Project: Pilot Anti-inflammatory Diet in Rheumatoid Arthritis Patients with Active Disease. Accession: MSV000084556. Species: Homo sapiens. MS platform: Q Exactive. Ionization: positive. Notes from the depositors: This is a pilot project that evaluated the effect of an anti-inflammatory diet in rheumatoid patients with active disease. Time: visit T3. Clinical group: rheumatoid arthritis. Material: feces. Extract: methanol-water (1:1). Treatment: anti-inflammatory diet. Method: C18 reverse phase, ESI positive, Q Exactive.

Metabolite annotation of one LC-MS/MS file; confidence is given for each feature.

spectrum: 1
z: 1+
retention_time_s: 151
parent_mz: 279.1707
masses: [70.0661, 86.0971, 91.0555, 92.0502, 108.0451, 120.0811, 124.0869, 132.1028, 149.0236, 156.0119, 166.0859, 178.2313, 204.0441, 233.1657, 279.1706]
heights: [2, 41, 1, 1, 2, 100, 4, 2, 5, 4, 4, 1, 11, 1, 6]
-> Fragments: 132.1028 C6H14NO2+, 120.0811 C8H10N+, 86.0971 C5H12N+. C15H22N2O3, [M+H]+: H-Phe-Leu-OH or an isomer (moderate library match). CC(C)CC(NC(=O)C(N)Cc1ccccc1)C(=O)O Alternative with the same formula: Phenylalanylisoleucine (CCC(C)C(NC(=O)C(N)Cc1ccccc1)C(=O)O).

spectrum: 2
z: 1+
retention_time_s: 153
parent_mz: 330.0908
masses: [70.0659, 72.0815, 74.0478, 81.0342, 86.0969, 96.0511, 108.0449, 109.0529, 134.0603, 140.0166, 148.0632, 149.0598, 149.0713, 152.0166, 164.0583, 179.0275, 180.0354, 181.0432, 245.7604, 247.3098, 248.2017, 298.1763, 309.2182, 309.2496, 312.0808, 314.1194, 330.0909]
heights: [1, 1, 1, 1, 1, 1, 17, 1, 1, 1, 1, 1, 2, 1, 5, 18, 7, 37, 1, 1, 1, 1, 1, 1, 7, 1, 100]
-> Fragment formulas: 181.0432 C8H9N2OS+, 179.0275 C8H7N2OS+. C16H16N3O3S+; most likely C16H15N3O3S as [M+H]+. No structure assigned. Confidence 0.89.

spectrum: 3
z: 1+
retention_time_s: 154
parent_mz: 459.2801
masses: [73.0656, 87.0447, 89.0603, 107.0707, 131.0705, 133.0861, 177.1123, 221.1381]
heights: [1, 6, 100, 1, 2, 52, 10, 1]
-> Fragment formulas: 177.1123 C8H17O4+, 133.0861 C6H13O3+, 89.0603 C4H9O2+, 87.0447 C4H7O2+. Composition C20H43O11+; not identified further. Confidence 0.99.

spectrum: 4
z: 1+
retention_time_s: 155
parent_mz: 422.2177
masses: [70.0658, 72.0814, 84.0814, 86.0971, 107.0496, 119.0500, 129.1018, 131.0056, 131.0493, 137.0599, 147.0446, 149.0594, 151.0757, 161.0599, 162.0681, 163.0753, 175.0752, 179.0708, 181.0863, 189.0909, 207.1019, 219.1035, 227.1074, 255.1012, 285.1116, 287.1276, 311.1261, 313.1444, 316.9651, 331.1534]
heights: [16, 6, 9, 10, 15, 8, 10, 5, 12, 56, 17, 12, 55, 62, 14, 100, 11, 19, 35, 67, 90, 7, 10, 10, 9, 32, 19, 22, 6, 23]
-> Fragment formulas: 207.1019 C12H15O3+, 189.0909 C12H13O2+, 163.0753 C10H11O2+, 161.0599 C10H9O2+. C22H32NO7+; most likely C22H28O7 as [M+NH4]+. No structure assigned. Confidence 0.95.

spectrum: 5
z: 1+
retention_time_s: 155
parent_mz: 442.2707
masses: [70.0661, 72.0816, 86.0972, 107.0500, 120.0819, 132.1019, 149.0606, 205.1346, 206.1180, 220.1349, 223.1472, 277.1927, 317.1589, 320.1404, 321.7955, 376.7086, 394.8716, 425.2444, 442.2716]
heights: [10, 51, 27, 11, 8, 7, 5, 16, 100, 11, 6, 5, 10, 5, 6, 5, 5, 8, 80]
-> Fragment formulas: 206.1180 C12H16NO2+, 86.0972 C5H12N+, 72.0816 C4H10N+. C25H36N3O4+; most likely C25H35N3O4 as [M+H]+. No structure assigned. Confidence 0.93.
Chance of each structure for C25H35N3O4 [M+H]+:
- NCCCCN(CCCNC(=O)CCc1ccc(O)cc1)C(=O)CCc1ccc(O)cc1 (in silico) 17%
- O=C(CCc1ccc(O)cc1)NCCCCNCCCNC(=O)CCc1ccc(O)cc1 (in silico) 3%
- not listed 80%

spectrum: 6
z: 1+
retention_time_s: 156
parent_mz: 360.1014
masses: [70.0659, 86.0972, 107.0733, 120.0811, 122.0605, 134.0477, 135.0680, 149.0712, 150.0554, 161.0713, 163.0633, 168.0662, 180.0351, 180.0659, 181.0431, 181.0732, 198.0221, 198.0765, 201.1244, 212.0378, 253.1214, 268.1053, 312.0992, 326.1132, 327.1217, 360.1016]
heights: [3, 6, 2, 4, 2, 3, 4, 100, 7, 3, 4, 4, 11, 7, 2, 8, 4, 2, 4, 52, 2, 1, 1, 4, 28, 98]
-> The precursor loses H2S (hydrogen sulfide) to 326.1132. Omeprazole sulfide 5-carboxylic acid, C17H17N3O4S, [M+H]+, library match (level 2). SMILES COc1ccc2[nH]c(SCc3ncc(C(=O)O)c(OC)c3C)nc2c1 Isomers are not excluded.

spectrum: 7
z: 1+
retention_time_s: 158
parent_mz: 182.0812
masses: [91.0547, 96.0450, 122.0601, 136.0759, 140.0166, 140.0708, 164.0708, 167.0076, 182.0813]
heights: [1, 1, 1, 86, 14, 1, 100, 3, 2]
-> Peaks explained: 164.0708 C9H10NO2+, 136.0759 C8H10NO+. Composition C9H12NO3+; not identified further. Confidence 1.00.

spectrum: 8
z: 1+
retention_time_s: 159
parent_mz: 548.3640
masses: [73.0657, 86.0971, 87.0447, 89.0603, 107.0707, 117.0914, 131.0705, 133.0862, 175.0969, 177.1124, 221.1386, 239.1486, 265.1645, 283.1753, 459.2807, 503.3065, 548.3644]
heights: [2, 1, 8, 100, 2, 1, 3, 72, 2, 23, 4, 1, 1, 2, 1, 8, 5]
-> Main product ions: 503.3065 C22H47O12+, 177.1124 C8H17O4+, 133.0862 C6H13O3+, 89.0603 C4H9O2+, 87.0447 C4H7O2+. C24H54NO12+; most likely C24H50O12 as [M+NH4]+. No structure assigned. Class: Organooxygen compounds. Confidence 0.95.
Chance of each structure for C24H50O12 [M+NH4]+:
- CCOCCOCCOCCOCCOCCOCCOCCOCCOCCOCCOCCO (in silico) 13%
- not listed 87%

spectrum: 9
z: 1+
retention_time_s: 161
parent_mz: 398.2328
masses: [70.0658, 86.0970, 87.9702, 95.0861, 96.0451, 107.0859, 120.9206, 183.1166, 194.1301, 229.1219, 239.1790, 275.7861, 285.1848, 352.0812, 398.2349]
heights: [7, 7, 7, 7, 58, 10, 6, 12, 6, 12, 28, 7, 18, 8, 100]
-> Fragment formulas: 285.1848 C19H25O2+, 183.1166 C14H15+, 107.0859 C8H11+, 96.0451 C5H6NO+. Composition C24H32NO4+; not identified further. Confidence 0.94.

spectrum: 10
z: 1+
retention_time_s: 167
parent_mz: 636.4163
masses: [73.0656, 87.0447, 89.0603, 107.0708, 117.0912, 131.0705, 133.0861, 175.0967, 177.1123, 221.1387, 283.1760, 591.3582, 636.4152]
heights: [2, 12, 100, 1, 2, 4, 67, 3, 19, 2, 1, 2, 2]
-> Fragment formulas: 177.1123 C8H17O4+, 133.0861 C6H13O3+, 89.0603 C4H9O2+, 87.0447 C4H7O2+. C28H62NO14+; most likely C28H58O14 as [M+NH4]+. No structure assigned. Confidence 0.94.
Chance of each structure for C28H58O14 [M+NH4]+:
- CCOCCOCCOCCOCCOCCOCCOCCOCCOCCOCCOCCOCCOCCO 19%
- OCCOCCOCCOCCOCCOCCOCCCCOCCOCCOCCOCCOCCOCCO (in silico) 13%
- not listed 68%

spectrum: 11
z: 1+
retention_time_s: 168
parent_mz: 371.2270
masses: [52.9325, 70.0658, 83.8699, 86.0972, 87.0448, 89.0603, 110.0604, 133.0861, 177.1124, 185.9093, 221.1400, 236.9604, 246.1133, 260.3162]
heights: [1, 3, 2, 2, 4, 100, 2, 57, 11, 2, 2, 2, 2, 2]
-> Peaks explained: 177.1124 C8H17O4+, 133.0861 C6H13O3+, 89.0603 C4H9O2+. Best structure, with high confidence: Octaethylene glycol, OCCOCCOCCOCCOCCOCCOCCOCCO (C16H34O9, [M+H]+). Confidence 0.91.
Chance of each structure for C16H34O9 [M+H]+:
- Octaethylene glycol, OCCOCCOCCOCCOCCOCCOCCOCCO 91%
- not listed 9%

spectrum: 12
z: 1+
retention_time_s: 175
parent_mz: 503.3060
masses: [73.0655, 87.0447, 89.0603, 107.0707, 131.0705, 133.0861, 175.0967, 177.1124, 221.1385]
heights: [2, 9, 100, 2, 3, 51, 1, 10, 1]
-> Peaks explained: 177.1124 C8H17O4+, 133.0861 C6H13O3+, 89.0603 C4H9O2+. Putatively undecaethylene glycol (C22H46O12, [M+H]+): OCCOCCOCCOCCOCCOCCOCCOCCOCCOCCOCCO A positional isomer or stereoisomer could give the same spectrum.

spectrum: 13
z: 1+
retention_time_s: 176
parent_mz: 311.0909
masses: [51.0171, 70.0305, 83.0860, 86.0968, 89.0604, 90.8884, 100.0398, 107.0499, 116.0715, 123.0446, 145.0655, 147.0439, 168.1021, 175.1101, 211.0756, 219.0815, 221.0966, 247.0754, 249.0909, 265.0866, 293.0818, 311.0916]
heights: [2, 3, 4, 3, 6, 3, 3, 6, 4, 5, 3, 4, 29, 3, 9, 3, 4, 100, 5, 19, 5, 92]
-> Fragment formulas: 265.0866 C17H13O3+, 247.0754 C17H11O2+, 211.0756 C14H11O2+, 107.0499 C7H7O+. C18H15O5+; most likely C18H14O5 as [M+H]+. No structure assigned. Confidence 0.92.

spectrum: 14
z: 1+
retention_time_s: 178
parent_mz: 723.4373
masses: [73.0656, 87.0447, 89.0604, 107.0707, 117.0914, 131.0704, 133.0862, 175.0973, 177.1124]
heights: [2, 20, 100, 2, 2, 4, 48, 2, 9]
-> Fragments: 177.1124 C8H17O4+, 133.0862 C6H13O3+, 131.0704 C6H11O3+, 89.0604 C4H9O2+, 87.0447 C4H7O2+. Best structure, with high confidence: HO-PEG16-OH, OCCOCCOCCOCCOCCOCCOCCOCCOCCOCCOCCOCCOCCOCCOCCOCCO (C32H66O17, [M+H]+). Confidence 0.95.
Chance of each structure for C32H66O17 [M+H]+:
- HO-PEG16-OH, OCCOCCOCCOCCOCCOCCOCCOCCOCCOCCOCCOCCOCCOCCOCCOCCO 95%
- not listed 5%

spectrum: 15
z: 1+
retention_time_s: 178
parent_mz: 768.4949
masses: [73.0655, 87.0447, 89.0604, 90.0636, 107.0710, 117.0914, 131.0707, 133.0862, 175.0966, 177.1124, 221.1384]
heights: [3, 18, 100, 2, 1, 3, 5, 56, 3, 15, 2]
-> Assigned ions: 133.0862 C6H13O3+, 89.0604 C4H9O2+, 87.0447 C4H7O2+. C34H74NO17+; most likely C34H70O17 as [M+NH4]+. No structure assigned. Confidence 0.90.
Chance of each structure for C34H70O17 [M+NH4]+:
- CCC(CO)(COCCOCCOCCOCCOCCOCCOCCO)COCCOCCOCCOCCOCCOCCOCCO (in silico) 7%
- CCC(COCCOCCOCCOCCO)(COCCOCCOCCOCCOCCO)COCCOCCOCCOCCOCCO (in silico) 4%
- not listed 89%

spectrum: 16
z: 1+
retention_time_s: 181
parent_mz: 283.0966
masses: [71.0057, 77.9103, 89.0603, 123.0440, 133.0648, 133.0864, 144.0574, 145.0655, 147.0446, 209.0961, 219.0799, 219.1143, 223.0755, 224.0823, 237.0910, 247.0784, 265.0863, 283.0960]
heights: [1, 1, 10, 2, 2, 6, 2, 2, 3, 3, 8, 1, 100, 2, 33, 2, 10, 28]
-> Main product ions: 265.0863 C17H13O3+, 237.0910 C16H13O2+, 223.0755 C15H11O2+. Composition C17H15O4+; not identified further. Confidence 1.00.

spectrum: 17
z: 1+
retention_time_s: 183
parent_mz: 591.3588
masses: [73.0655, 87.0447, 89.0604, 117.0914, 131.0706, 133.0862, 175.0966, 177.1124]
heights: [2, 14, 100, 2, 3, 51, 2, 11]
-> Fragments: 133.0862 C6H13O3+, 89.0604 C4H9O2+. [M+H]+ of HO-PEG13-OH (C26H54O14); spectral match. OCCOCCOCCOCCOCCOCCOCCOCCOCCOCCOCCOCCOCCO

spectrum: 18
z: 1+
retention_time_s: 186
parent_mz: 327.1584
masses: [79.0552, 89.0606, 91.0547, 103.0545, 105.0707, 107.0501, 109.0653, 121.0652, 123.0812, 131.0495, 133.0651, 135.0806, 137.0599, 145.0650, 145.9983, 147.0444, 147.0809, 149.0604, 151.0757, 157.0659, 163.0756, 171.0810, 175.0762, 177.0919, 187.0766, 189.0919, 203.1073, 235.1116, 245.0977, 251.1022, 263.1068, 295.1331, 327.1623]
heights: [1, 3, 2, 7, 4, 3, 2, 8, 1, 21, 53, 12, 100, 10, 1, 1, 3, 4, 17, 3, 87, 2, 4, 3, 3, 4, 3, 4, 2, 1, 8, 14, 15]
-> Fragments: 295.1331 C19H19O3+, 163.0756 C10H11O2+, 151.0757 C9H11O2+, 137.0599 C8H9O2+, 133.0651 C9H9O+, 131.0495 C9H7O+. Composition C20H23O4+; not identified further. Confidence 1.00.
Chance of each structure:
- Secoisolariciresinol, COc1cc(CC(CO)C(CO)Cc2ccc(O)c(OC)c2)ccc1O as [M+H-2H2O]+ 30%
- COc1ccc2c(c1)CC(C1COc3ccc(OC)cc3C1)CO2 as [M+H]+ 3%
- not listed 67%
